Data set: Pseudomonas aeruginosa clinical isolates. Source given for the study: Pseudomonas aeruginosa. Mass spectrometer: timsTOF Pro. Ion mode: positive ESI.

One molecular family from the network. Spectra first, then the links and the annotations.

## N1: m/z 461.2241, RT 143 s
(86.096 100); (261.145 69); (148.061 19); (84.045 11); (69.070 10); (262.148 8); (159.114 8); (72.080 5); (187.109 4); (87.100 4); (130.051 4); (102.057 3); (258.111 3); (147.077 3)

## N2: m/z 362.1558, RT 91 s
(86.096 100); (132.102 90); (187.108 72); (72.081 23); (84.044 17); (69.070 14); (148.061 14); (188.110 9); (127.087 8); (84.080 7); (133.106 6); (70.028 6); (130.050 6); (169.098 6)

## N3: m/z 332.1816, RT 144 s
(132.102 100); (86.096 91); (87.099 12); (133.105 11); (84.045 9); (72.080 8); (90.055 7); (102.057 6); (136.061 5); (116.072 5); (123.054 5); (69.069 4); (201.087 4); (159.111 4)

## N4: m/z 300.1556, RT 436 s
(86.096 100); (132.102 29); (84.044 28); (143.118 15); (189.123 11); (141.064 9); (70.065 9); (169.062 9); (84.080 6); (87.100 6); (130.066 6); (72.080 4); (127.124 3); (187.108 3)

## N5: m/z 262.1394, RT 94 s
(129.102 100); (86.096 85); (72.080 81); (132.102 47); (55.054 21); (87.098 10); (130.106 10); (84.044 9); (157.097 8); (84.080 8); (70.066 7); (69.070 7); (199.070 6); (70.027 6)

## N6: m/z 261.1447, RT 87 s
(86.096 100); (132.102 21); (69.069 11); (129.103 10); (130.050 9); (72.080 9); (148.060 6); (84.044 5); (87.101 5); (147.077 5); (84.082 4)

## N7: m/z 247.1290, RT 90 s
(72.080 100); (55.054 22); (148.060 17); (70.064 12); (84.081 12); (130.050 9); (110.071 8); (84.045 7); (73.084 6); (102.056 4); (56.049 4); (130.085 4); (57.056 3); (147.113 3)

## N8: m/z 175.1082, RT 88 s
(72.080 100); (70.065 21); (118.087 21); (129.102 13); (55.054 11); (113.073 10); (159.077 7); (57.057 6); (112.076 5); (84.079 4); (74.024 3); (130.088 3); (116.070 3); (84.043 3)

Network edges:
N7 to N6: +14.016, +CH2
N6 to N3: +71.037, +C3H5NO
N6 to N4: +39.011, +C2HN
N6 to N5: +0.995, +N -CH
N6 to N2: +101.011, +C3H3NO3
N8 to N7: +72.021, +C3H4O2
N3 to N1: +129.042, +C5H7NO3

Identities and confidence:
N6: Level 3: C11H20N2O5 | [M+H]+ | Leu-Glu or isomer | CC(C)CC(N)C(=O)NC(CCC(=O)O)C(=O)O
N7: Likely formula C10H18N2O5 ([M+H]+, ion C10H19N2O5+).
N3: Likely formula C14H25N3O6 ([M+H]+, ion C14H26N3O6+).
N4: Likely formula C13H21N3O5 ([M+H]+, ion C13H22N3O5+).
N5: Likely formula C10H19N3O5 ([M+H]+, ion C10H20N3O5+). (p = 0.97)
N2: Likely formula C14H23N3O8 ([M+H]+, ion C14H24N3O8+). Class: Polypeptides. (p = 0.97)
N8: Likely formula C7H14N2O3 ([M+H]+, ion C7H15N2O3+). (p = 0.97)
N1: Likely formula C19H32N4O9 ([M+H]+, ion C19H33N4O9+). (p = 0.99)
